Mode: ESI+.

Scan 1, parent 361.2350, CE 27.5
67.0548 1 C5H7+
79.0548 1 C6H7+
81.0704 2 C6H9+
83.0498 2 C5H7O+
85.0637 1
93.0701 1 C7H9+
95.0499 1 C6H7O+
95.0861 1 C7H11+
105.0703 2 C8H9+
107.0860 2 C8H11+
109.0655 1 C7H9O+
121.1011 1 C9H13+
129.0182 3 C5H5O4+
133.1010 2 C10H13+
147.9969 1
185.0803 2
261.1468 5 C14H22NaO3+
270.0422 1
277.1423 5 C14H22NaO4+
292.1647 18
295.0167 1
361.2347 100 C20H34NaO4+ (precursor)
Annotation: Likely formula C20H34O4 ([M+Na]+, ion C20H34NaO4+).
Candidates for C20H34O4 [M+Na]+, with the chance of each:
11-Deoxy-PGE1, CCCCCC(O)C=CC1CCC(=O)C1CCCCCCC(=O)O (10%)
aphidicolin, CC1(CO)C(O)CCC2(C)C1CCC1CC3CC12CCC3(O)CO (6%)
other (84%)

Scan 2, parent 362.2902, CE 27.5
55.0551 27 C4H7+
57.0706 16 C4H9+
67.0551 80 C5H7+
69.0706 16 C5H9+
70.0659 50
71.0864 23 C5H11+
79.0549 13 C6H7+
81.0706 46 C6H9+
83.0863 23 C6H11+
88.0764 28
91.0549 14 C7H7+
93.0705 23 C7H9+
95.0863 19 C7H11+
97.1019 25 C7H13+
99.0809 16 C6H11O+
102.0916 12
107.0862 20 C8H11+
109.1017 95 C8H13+
119.0857 11 C9H11+
125.0965 20 C8H13O+
132.1025 21
135.0805 10 C9H11O+
135.1171 12 C10H15+
146.1177 16
149.1328 11 C11H17+
155.1067 42 C9H15O2+
173.1175 100 C9H17O3+
187.1332 95 C10H19O3+
195.1389 19 C12H19O2+
203.1274 27 C10H19O4+
256.2637 46 C16H34NO+
277.2164 56 C18H29O2+
291.2325 10 C19H31O2+
295.2276 11 C18H31O3+
300.2899 99 C18H38NO2+
309.2428 26 C19H33O3+
Annotation: The ion is C19H40NO5+. Likely class: Fatty Acyls.

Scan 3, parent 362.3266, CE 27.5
55.0550 1
56.0504 5 C3H6N+
57.0708 4 C4H9+
58.0660 7 C3H8N+
60.0452 2 C2H6NO+
67.0549 2 C5H7+
69.0708 1
70.0661 1
71.0865 2 C5H11+
72.0817 3 C4H10N+
74.0609 4 C3H8NO+
81.0706 1
85.1021 1
86.0607 4 C4H8NO+
88.0764 33 C4H10NO+
100.0760 1
104.0712 2 C4H10NO2+
107.0496 1
109.1020 1
118.0867 1
132.1023 9 C6H14NO2+
162.1127 3 C7H16NO3+
166.1080 2 C6H16NO4+
256.2636 1
270.2794 29 C17H36NO+
282.2805 1
291.1970 1
300.2884 1
314.3061 9 C19H40NO2+
344.3167 1
362.3266 100 C20H44NO4+ (precursor)
Annotation: The ion is C20H44NO4+.

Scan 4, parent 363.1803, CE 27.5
53.0394 3
55.0188 5 C3H3O+
55.0552 4
69.0344 6 C4H5O+
79.0550 7 C6H7+
81.0342 100 C5H5O+
81.0705 5 C6H9+
91.0549 11 C7H7+
93.0705 4 C7H9+
95.0135 4
95.0497 4 C6H7O+
95.0860 4 C7H11+
97.0289 3
105.0703 12 C8H9+
107.0496 9 C7H7O+
115.0546 11 C9H7+
117.0702 4
119.0859 3
121.0652 3
131.0494 7 C9H7O+
133.0650 9 C9H9O+
143.0857 3
147.0441 6 C9H7O2+
159.0442 4
160.0521 31 C10H8O2+•
161.0600 27 C10H9O2+
161.0961 8 C11H13O+
173.0602 11 C11H9O2+
187.0757 6 C12H11O2+
189.0907 4
203.1068 8 C13H15O2+
243.1367 5
271.1327 17 C17H19O3+
289.1438 15 C17H21O4+
295.1540 5 C16H23O5+
363.1807 76 C20H27O6+ (precursor)
Annotation: Likely formula C20H26O6 ([M+H]+, ion C20H27O6+).

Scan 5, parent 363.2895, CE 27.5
55.0551 5 C4H7+
57.0706 1
67.0551 6 C5H7+
69.0707 10 C5H9+
71.0499 1
79.0549 3 C6H7+
81.0706 11 C6H9+
83.0861 3 C6H11+
91.0547 2
93.0707 6 C7H9+
95.0861 10 C7H11+
97.0651 1
105.0702 2 C8H9+
107.0862 5 C8H11+
109.0651 9 C7H9O+
109.1017 4 C8H13+
111.0807 2
119.0860 4 C9H11+
121.1015 4 C9H13+
123.0807 58 C8H11O+
123.1171 2 C9H15+
131.0857 2
133.1013 3 C10H13+
135.0807 4 C9H11O+
135.1171 2 C10H15+
137.0962 4 C9H13O+
145.1012 1
147.1168 2
149.1327 2 C11H17+
159.1170 2
161.1328 2
165.1271 1
179.1433 16 C12H19O+
307.2269 7 C19H31O3+
331.2621 4
363.2894 100 C23H39O3+ (precursor)
Annotation: Likely formula C23H38O3 ([M+H]+, ion C23H39O3+).
Candidates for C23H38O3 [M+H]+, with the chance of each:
methyl 11-(3,4-dimethyl-5-pentylfuran-2-yl)undec-10-enoate, CCCCCc1oc(C=CCCCCCCCCC(=O)OC)c(C)c1C (29%)
other (71%)

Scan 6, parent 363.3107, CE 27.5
55.0551 23 C4H7+
56.9656 10
67.0551 22 C5H7+
69.0344 16 C4H5O+
69.0708 53 C5H9+
79.0551 16 C6H7+
81.0706 100 C6H9+
83.0496 8 C5H7O+
83.0862 23 C6H11+
85.0653 13 C5H9O+
91.0548 15 C7H7+
93.0704 35 C7H9+
95.0496 8 C6H7O+
95.0861 68 C7H11+
97.0652 14 C6H9O+
97.1018 9 C7H13+
98.9757 8
105.0701 16 C8H9+
107.0862 33 C8H11+
109.1016 30 C8H13+
111.0810 12 C7H11O+
111.1169 14 C8H15+
119.0857 16 C9H11+
121.1014 18 C9H13+
123.1172 31 C9H15+
133.1014 10 C10H13+
135.1169 13 C10H15+
137.1326 26 C10H17+
145.1009 9 C11H13+
149.1328 23 C11H17+
153.1276 21 C10H17O+
163.1486 8 C12H19+
279.2689 8 C19H35O+
289.1815 8
291.2675 17
309.2788 18 C20H37O2+
Annotation: Likely formula C20H42O5 ([M+H]+, ion C20H43O5+).

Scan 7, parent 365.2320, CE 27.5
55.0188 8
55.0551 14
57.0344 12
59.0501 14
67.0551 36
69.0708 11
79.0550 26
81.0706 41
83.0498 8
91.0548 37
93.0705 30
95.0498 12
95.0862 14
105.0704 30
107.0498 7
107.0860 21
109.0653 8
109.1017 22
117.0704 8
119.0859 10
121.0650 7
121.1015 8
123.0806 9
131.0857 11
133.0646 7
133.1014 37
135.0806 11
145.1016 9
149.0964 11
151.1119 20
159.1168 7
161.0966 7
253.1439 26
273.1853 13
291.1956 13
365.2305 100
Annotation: Not annotated.

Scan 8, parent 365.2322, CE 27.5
55.0188 10 C3H3O+
55.0551 28 C4H7+
57.0344 18 C3H5O+
67.0551 58 C5H7+
69.0707 32 C5H9+
79.0549 44 C6H7+
81.0342 11 C5H5O+
81.0706 61 C6H9+
83.0498 12 C5H7O+
83.0862 13 C6H11+
91.0548 47 C7H7+
93.0704 41 C7H9+
95.0497 16 C6H7O+
95.0861 24 C7H11+
97.0288 10 C5H5O2+
97.0654 8 C6H9O+
105.0703 41 C8H9+
107.0495 11 C7H7O+
107.0860 34 C8H11+
109.0652 10 C7H9O+
109.1016 29 C8H13+
117.0702 11 C9H9+
119.0856 16 C9H11+
121.0652 8 C8H9O+
121.1015 11 C9H13+
131.0859 16 C10H11+
133.0652 9 C9H9O+
133.1014 49 C10H13+
135.0809 10 C9H11O+
149.0962 14 C10H13O+
151.1119 30 C10H15O+
223.1333 13 C13H19O3+
253.1436 28 C14H21O4+
273.1850 28 C18H25O2+
291.1956 56 C18H27O3+
365.2314 100 C21H33O5+ (precursor)
Annotation: The ion is C21H33O5+.

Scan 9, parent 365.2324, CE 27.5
55.0187 6 C3H3O+
55.0551 28 C4H7+
57.0344 12 C3H5O+
67.0551 29 C5H7+
69.0344 16 C4H5O+
69.0707 38 C5H9+
79.0549 31 C6H7+
81.0342 8 C5H5O+
81.0706 24 C6H9+
83.0500 5 C5H7O+
83.0862 11 C6H11+
91.0549 13 C7H7+
93.0704 20 C7H9+
95.0497 7 C6H7O+
95.0862 11 C7H11+
97.0289 17 C5H5O2+
97.0655 5 C6H9O+
97.1017 18 C7H13+
105.0704 11 C8H9+
107.0496 6 C7H7O+
107.0861 16 C8H11+
109.1018 10 C8H13+
117.0701 5 C9H9+
119.0860 13 C9H11+
121.1013 5 C9H13+
123.0807 5 C8H11O+
125.0964 15 C8H13O+
131.0859 7 C10H11+
133.1013 5 C10H13+
135.0811 5 C9H11O+
145.1015 5 C11H13+
189.1124 10 C9H17O4+
223.1330 36 C13H19O3+
273.1851 15 C18H25O2+
291.1955 100 C18H27O3+
365.2321 71 C21H33O5+ (precursor)
Annotation: The ion is C21H33O5+.

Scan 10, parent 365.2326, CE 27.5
55.0552 52 C4H7+
56.9657 39
57.0344 27 C3H5O+
67.0551 66 C5H7+
69.0707 40 C5H9+
79.0550 59 C6H7+
81.0706 84 C6H9+
83.0861 20 C6H11+
91.0548 100 C7H7+
93.0705 73 C7H9+
95.0497 21 C6H7O+
95.0861 47 C7H11+
105.0704 70 C8H9+
107.0860 37 C8H11+
109.0653 20 C7H9O+
117.0704 43 C9H9+
119.0860 47 C9H11+
121.1016 20 C9H13+
129.0701 30 C10H9+
131.0858 91 C10H11+
133.1014 31 C10H13+
143.0858 77 C11H11+
145.1013 84 C11H13+
157.1012 27 C12H13+
159.1170 24 C12H15+
161.0963 20 C11H13O+
171.1168 20 C13H15+
195.1174 22
237.1639 25
255.1745 25
267.0871 18
273.1852 63
285.1002 33
347.1528 20
347.2216 37
365.2340 26 C21H33O5+ (precursor)
Annotation: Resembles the [M+H]+ spectrum of 4-acetyloxy-8-(3-oxo-2-pent-2-enylcyclopenten-1-yl)octanoic acid (CCC=CCC1=C(CCCCC(CCC(=O)O)OC(C)=O)CCC1=O, m/z 351.2166); the precursor differs by +CH2. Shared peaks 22, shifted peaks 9. So [M+H]+ of C21H32O5. The formula is firmer than the structure.

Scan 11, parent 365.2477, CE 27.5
67.0551 20 C5H7+
79.0551 14 C6H7+
81.0706 15 C6H9+
91.0549 19 C7H7+
93.0706 26 C7H9+
95.0497 34 C6H7O+
95.0861 23 C7H11+
105.0704 32 C8H9+
107.0860 20 C8H11+
109.1017 12 C8H13+
119.0859 38 C9H11+
129.0705 11 C10H9+
131.0858 18 C10H11+
133.1013 16 C10H13+
142.0780 14 C11H10+•
143.0858 31 C11H11+
145.1014 30 C11H13+
155.0856 11 C12H11+
156.0938 14 C12H12+•
157.1014 43 C12H13+
159.1171 21 C12H15+
169.1017 16 C13H13+
171.1170 21 C13H15+
181.1015 11 C14H13+
183.1169 19 C14H15+
185.1329 43 C14H17+
187.1126 12 C13H15O+
193.1018 14 C15H13+
195.1169 20 C15H15+
197.1328 16 C15H17+
209.1326 14 C16H17+
221.1324 14 C17H17+
223.1487 12 C17H19+
237.1640 10 C18H21+
347.2366 37
365.2482 100 C25H33O2+ (precursor)
Annotation: The ion is C25H33O2+.

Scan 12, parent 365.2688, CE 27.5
55.0551 2 C4H7+
57.0708 5 C4H9+
67.0551 3 C5H7+
69.0707 4 C5H9+
79.0551 2 C6H7+
81.0706 5 C6H9+
85.0654 4 C5H9O+
91.0549 2
93.0705 4 C7H9+
95.0862 4 C7H11+
97.0652 2
105.0707 2 C8H9+
107.0860 4 C8H11+
109.0652 3 C7H9O+
109.1014 1
111.0444 3 C6H7O2+
119.0853 2 C9H11+
121.1014 2 C9H13+
123.0807 5 C8H11O+
125.0599 2
133.1013 2
135.0805 2 C9H11O+
135.1168 2
137.0599 2
145.1017 2
147.1169 1
151.0756 3 C9H11O2+
152.0835 2
165.0911 12 C10H13O2+
179.1071 2
221.1538 2 C14H21O2+
263.2008 4 C17H27O2+
305.2478 10 C20H33O2+
319.2633 6 C21H35O2+
347.2583 48 C22H35O3+
365.2691 100 C22H37O4+ (precursor)
Annotation: The ion is C22H37O4+.

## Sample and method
Source given for the study: Calystegia hederacea
Instrument: Q Exactive
Data set: Reference metabolome of Calystegia hederacea, several tissues, redundant spectra removed
